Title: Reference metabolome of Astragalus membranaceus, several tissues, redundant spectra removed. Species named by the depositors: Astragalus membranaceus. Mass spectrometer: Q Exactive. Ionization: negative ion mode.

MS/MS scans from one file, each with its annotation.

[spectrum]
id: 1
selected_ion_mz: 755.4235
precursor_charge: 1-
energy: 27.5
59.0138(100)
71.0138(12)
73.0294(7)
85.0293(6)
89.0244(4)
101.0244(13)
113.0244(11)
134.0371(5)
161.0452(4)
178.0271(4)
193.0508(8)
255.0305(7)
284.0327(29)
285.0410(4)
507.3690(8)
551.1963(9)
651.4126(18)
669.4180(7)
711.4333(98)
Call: C39H63O14-; most likely C39H64O14 as [M-H]-. No structure assigned. (p = 0.96).
Fragment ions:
711.4333 = C38H63O12- loss of CO2
651.4126 = C36H59O10- loss of C3H4O4
507.3690 = C30H51O6-
285.0410 = C15H9O6-
284.0327 = C15H8O6-•
193.0508 = C10H9O4-
113.0244 = C5H5O3-
101.0244 = C4H5O3-
85.0293 = C4H5O2-
73.0294 = C3H5O2-
71.0138 = C3H3O2-
59.0138 = C2H3O2-

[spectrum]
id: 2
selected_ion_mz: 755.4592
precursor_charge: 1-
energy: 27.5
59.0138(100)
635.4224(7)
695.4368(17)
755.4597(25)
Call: The ion is C40H67O13-. (p = 0.90).
Fragment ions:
755.4597 = C40H67O13- precursor
695.4368 = C38H63O11- loss of C2H4O2
59.0138 = C2H3O2-

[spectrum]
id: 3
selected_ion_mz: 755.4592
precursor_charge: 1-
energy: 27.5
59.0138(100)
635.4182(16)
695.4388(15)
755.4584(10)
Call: The ion is C40H67O13-. (p = 0.90).
Fragment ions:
755.4584 = C40H67O13- precursor
695.4388 = C38H63O11- loss of C2H4O2
635.4182 = C36H59O9- loss of C4H8O4
59.0138 = C2H3O2-

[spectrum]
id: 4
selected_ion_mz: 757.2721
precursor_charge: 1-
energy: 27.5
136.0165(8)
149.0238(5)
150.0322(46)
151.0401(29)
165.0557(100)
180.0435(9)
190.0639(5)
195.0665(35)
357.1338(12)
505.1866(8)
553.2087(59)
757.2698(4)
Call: C38H45O16-; most likely C38H46O16 as [M-H]-. No structure assigned. Class: Lignan glycosides. (p = 0.96).
Fragment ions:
757.2698 = C38H45O16- precursor
553.2087 = C30H33O10-
505.1866 = C29H29O8-
357.1338 = C20H21O6-
195.0665 = C10H11O4-
165.0557 = C9H9O3-
151.0401 = C8H7O3-
150.0322 = C8H6O3-•
149.0238 = C8H5O3-

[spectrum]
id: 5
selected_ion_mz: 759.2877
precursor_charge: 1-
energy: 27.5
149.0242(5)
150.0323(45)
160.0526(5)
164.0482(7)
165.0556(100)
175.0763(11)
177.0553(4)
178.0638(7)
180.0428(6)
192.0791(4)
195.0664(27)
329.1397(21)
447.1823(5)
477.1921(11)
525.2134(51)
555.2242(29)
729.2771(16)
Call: C38H47O16-; most likely C38H48O16 as [M-H]-. No structure assigned. (p = 0.98).
Fragment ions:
729.2771 = C37H45O15- loss of CH2O
555.2242 = C30H35O10-
525.2134 = C29H33O9-
477.1921 = C28H29O7-
447.1823 = C27H27O6-
329.1397 = C19H21O5-
195.0664 = C10H11O4-
177.0553 = C10H9O3-
175.0763 = C11H11O2-
165.0556 = C9H9O3-
150.0323 = C8H6O3-•
149.0242 = C8H5O3-

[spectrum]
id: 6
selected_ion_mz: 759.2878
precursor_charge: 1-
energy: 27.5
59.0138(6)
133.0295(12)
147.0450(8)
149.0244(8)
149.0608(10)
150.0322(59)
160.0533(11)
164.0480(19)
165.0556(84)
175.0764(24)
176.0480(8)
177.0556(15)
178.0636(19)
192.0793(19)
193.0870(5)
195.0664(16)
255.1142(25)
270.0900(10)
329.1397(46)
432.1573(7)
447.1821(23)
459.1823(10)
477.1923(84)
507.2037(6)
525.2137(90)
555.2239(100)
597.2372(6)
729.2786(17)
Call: C38H47O16-; most likely C38H48O16 as [M-H]-. No structure assigned. (p = 0.97).
Fragment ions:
729.2786 = C37H45O15- loss of CH2O
597.2372 = C32H37O11- loss of C6H10O5
555.2239 = C30H35O10-
525.2137 = C29H33O9-
507.2037 = C29H31O8-
477.1923 = C28H29O7-
459.1823 = C28H27O6-
447.1821 = C27H27O6-
329.1397 = C19H21O5-
270.0900 = C16H14O4-•
195.0664 = C10H11O4-
193.0870 = C11H13O3-
192.0793 = C11H12O3-•
178.0636 = C10H10O3-•
177.0556 = C10H9O3-
175.0764 = C11H11O2-
165.0556 = C9H9O3-
164.0480 = C9H8O3-•
160.0533 = C10H8O2-•
150.0322 = C8H6O3-•
149.0608 = C9H9O2-
149.0244 = C8H5O3-
147.0450 = C9H7O2-
133.0295 = C8H5O2-
59.0138 = C2H3O2-

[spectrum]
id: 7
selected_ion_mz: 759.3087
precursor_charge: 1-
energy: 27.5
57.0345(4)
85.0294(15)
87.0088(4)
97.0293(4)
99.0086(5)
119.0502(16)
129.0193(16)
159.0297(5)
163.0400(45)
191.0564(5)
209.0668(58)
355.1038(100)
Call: Formula only (level 4): ion C35H51O18-; adduct uncertain.
Fragment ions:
355.1038 = C16H19O9-
209.0668 = C7H13O7-
191.0564 = C7H11O6-
163.0400 = C9H7O3-
159.0297 = C6H7O5-
129.0193 = C5H5O4-
119.0502 = C8H7O-
99.0086 = C4H3O3-
97.0293 = C5H5O2-
85.0294 = C4H5O2-

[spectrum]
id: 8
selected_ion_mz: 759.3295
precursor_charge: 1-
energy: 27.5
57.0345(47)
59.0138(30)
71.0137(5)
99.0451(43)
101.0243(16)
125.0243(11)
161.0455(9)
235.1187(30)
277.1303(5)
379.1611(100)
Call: The ion is C32H55O20-. Class: Saccharolipids. (p = 0.99).
Fragment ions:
379.1611 = C16H27O10-
277.1303 = C12H21O7-
235.1187 = C10H19O6-
161.0455 = C6H9O5-
125.0243 = C6H5O3-
101.0243 = C4H5O3-
99.0451 = C5H7O2-
71.0137 = C3H3O2-
59.0138 = C2H3O2-
57.0345 = C3H5O-

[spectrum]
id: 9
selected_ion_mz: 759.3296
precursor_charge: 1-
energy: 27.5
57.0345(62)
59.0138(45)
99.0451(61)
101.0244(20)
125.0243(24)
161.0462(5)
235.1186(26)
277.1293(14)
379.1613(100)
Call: The ion is C32H55O20-. Class: Saccharolipids. (p = 0.99).
Fragment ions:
379.1613 = C16H27O10-
277.1293 = C12H21O7-
235.1186 = C10H19O6-
161.0462 = C6H9O5-
125.0243 = C6H5O3-
101.0244 = C4H5O3-
99.0451 = C5H7O2-
59.0138 = C2H3O2-
57.0345 = C3H5O-

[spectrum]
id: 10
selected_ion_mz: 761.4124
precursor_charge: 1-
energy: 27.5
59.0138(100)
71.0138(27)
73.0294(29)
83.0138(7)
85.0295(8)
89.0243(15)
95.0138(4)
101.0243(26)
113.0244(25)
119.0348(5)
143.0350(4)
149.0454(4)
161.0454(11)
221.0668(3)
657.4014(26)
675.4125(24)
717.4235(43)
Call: C41H61O13-; most likely C41H62O13 as [M-H]-. No structure assigned. Class: Prenol lipids. (p = 0.92).
Fragment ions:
717.4235 = C40H61O11- loss of CO2
675.4125 = C38H59O10- loss of C3H2O3
657.4014 = C38H57O9- loss of C3H4O4
161.0454 = C6H9O5-
119.0348 = C4H7O4-
113.0244 = C5H5O3-
101.0243 = C4H5O3-
95.0138 = C5H3O2-
89.0243 = C3H5O3-
85.0295 = C4H5O2-
83.0138 = C4H3O2-
73.0294 = C3H5O2-
71.0138 = C3H3O2-
59.0138 = C2H3O2-

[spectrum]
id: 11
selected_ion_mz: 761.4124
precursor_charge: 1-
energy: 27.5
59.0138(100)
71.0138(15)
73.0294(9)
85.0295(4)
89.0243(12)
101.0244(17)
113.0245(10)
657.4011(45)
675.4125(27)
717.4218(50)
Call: C41H61O13-; most likely C41H62O13 as [M-H]-. No structure assigned. (p = 0.92).
Fragment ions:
717.4218 = C40H61O11- loss of CO2
675.4125 = C38H59O10- loss of C3H2O3
657.4011 = C38H57O9- loss of C3H4O4
113.0245 = C5H5O3-
101.0244 = C4H5O3-
89.0243 = C3H5O3-
73.0294 = C3H5O2-
71.0138 = C3H3O2-
59.0138 = C2H3O2-

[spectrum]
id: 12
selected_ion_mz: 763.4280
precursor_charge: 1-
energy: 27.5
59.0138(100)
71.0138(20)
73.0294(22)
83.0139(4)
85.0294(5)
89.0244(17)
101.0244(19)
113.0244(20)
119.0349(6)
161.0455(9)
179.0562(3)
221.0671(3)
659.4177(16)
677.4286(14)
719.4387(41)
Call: C41H63O13-; most likely C41H64O13 as [M-H]-. No structure assigned. (p = 0.98).
Fragment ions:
719.4387 = C40H63O11- loss of CO2
677.4286 = C38H61O10- loss of C3H2O3
659.4177 = C38H59O9- loss of C3H4O4
161.0455 = C6H9O5-
119.0349 = C4H7O4-
113.0244 = C5H5O3-
101.0244 = C4H5O3-
89.0244 = C3H5O3-
85.0294 = C4H5O2-
83.0139 = C4H3O2-
73.0294 = C3H5O2-
71.0138 = C3H3O2-
59.0138 = C2H3O2-

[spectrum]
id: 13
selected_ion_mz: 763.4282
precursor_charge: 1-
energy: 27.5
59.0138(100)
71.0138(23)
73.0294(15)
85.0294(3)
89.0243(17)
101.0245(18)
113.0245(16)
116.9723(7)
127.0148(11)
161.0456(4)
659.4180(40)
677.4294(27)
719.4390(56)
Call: C41H63O13-; most likely C41H64O13 as [M-H]-. No structure assigned. (p = 0.97).
Fragment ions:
719.4390 = C40H63O11- loss of CO2
677.4294 = C38H61O10- loss of C3H2O3
659.4180 = C38H59O9- loss of C3H4O4
113.0245 = C5H5O3-
101.0245 = C4H5O3-
89.0243 = C3H5O3-
73.0294 = C3H5O2-
71.0138 = C3H3O2-
59.0138 = C2H3O2-

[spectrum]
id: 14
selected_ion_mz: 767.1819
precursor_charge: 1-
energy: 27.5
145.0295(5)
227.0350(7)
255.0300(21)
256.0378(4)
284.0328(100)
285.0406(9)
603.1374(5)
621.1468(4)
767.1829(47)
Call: C37H35O18-; most likely C37H36O18 as [M-H]-. No structure assigned. Class: Flavonoids. (p = 0.95).
Fragment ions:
767.1829 = C37H35O18- precursor
603.1374 = C28H27O15- loss of C9H8O3
285.0406 = C15H9O6-
284.0328 = C15H8O6-•
227.0350 = C13H7O4-
145.0295 = C9H5O2-

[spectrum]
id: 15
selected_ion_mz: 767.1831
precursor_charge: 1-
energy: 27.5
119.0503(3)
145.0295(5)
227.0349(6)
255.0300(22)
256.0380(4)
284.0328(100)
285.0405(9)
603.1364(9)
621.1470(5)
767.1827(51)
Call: C37H35O18-; most likely C37H36O18 as [M-H]-. No structure assigned. Class: Flavonoids. (p = 0.95).
Fragment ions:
767.1827 = C37H35O18- precursor
621.1470 = C28H29O16- loss of C9H6O2
603.1364 = C28H27O15- loss of C9H8O3
285.0405 = C15H9O6-
284.0328 = C15H8O6-•
227.0349 = C13H7O4-
145.0295 = C9H5O2-

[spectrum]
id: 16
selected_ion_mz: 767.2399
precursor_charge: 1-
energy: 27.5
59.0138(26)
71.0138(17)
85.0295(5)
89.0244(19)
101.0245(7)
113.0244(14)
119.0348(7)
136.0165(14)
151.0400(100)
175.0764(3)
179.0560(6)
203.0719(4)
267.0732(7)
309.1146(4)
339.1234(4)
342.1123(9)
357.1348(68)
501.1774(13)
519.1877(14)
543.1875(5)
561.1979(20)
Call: C35H43O19-; most likely C35H44O19 as [M-H]-. No structure assigned. (p = 0.94).
Fragment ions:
561.1979 = C28H33O12-
543.1875 = C28H31O11-
519.1877 = C26H31O11-
501.1774 = C26H29O10-
357.1348 = C20H21O6-
309.1146 = C19H17O4-
267.0732 = C9H15O9-
179.0560 = C6H11O6-
151.0400 = C8H7O3-
136.0165 = C7H4O3-•
119.0348 = C4H7O4-
113.0244 = C5H5O3-
101.0245 = C4H5O3-
89.0244 = C3H5O3-
85.0295 = C4H5O2-
71.0138 = C3H3O2-
59.0138 = C2H3O2-

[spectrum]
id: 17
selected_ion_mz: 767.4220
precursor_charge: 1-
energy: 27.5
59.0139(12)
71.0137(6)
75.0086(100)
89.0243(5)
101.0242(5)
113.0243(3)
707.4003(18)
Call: The ion is C40H63O14-. (p = 0.94).
Fragment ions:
707.4003 = C38H59O12- loss of C2H4O2
101.0242 = C4H5O3-
89.0243 = C3H5O3-
75.0086 = C2H3O3-
71.0137 = C3H3O2-
59.0139 = C2H3O2-

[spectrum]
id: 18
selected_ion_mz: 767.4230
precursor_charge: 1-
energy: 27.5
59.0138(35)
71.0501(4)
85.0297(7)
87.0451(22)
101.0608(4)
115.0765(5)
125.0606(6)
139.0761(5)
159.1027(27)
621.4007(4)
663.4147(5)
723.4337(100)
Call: The ion is C40H63O14-. (p = 0.94).
Fragment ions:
723.4337 = C39H63O12- loss of CO2
663.4147 = C37H59O10- loss of C3H4O4
159.1027 = C8H15O3-
139.0761 = C8H11O2-
125.0606 = C7H9O2-
115.0765 = C6H11O2-
101.0608 = C5H9O2-
87.0451 = C4H7O2-
85.0297 = C4H5O2-
59.0138 = C2H3O2-

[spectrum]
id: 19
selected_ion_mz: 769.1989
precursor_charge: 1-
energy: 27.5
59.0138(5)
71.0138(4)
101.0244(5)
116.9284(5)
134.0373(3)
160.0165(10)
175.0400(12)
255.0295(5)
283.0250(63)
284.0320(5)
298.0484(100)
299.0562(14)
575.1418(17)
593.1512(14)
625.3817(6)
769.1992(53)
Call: C37H37O18-; most likely C37H38O18 as [M-H]-. No structure assigned. Class: Flavonoids. (p = 0.98).
Chance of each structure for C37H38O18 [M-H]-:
COc1cc(O)c2c(=O)c(OC3OC(CO)C(O)C(O)C3OC3OCC(O)(COC(=O)C=Cc4ccc(O)c(OC)c4)C3O)c(-c3ccc(O)cc3)oc2c1: 44%
other: 56%
Fragment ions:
769.1992 = C37H37O18- precursor
593.1512 = C27H29O15- loss of C10H8O3
575.1418 = C27H27O14- loss of C10H10O4
299.0562 = C16H11O6-
298.0484 = C16H10O6-•
175.0400 = C10H7O3-
101.0244 = C4H5O3-
59.0138 = C2H3O2-

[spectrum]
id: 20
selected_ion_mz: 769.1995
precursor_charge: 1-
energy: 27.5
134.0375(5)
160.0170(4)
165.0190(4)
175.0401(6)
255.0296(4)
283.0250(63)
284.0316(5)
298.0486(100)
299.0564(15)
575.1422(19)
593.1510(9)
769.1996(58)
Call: C37H37O18-; most likely C37H38O18 as [M-H]-. No structure assigned. (p = 0.99).
Chance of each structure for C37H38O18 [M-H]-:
COc1cc(O)c2c(=O)c(OC3OC(CO)C(O)C(O)C3OC3OCC(O)(COC(=O)C=Cc4ccc(O)c(OC)c4)C3O)c(-c3ccc(O)cc3)oc2c1: 44%
other: 56%
Fragment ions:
769.1996 = C37H37O18- precursor
593.1510 = C27H29O15- loss of C10H8O3
575.1422 = C27H27O14- loss of C10H10O4
299.0564 = C16H11O6-
298.0486 = C16H10O6-•
175.0401 = C10H7O3-

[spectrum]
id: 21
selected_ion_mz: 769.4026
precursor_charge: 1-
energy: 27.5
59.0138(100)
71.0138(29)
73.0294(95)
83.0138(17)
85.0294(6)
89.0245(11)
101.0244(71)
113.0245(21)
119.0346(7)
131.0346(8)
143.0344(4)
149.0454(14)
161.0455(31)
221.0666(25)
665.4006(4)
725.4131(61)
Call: The ion is C39H61O15-. (p = 0.96).
Fragment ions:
725.4131 = C38H61O13- loss of CO2
221.0666 = C8H13O7-
161.0455 = C6H9O5-
149.0454 = C5H9O5-
131.0346 = C5H7O4-
119.0346 = C4H7O4-
113.0245 = C5H5O3-
101.0244 = C4H5O3-
89.0245 = C3H5O3-
85.0294 = C4H5O2-
83.0138 = C4H3O2-
73.0294 = C3H5O2-
71.0138 = C3H3O2-
59.0138 = C2H3O2-

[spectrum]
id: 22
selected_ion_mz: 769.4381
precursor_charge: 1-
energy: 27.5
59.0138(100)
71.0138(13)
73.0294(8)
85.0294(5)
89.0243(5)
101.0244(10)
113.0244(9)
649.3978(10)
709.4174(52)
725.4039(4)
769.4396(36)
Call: The ion is C40H65O14-. (p = 0.99).
Fragment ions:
769.4396 = C40H65O14- precursor
709.4174 = C38H61O12- loss of C2H4O2
649.3978 = C36H57O10- loss of C4H8O4
113.0244 = C5H5O3-
101.0244 = C4H5O3-
89.0243 = C3H5O3-
85.0294 = C4H5O2-
73.0294 = C3H5O2-
71.0138 = C3H3O2-
59.0138 = C2H3O2-
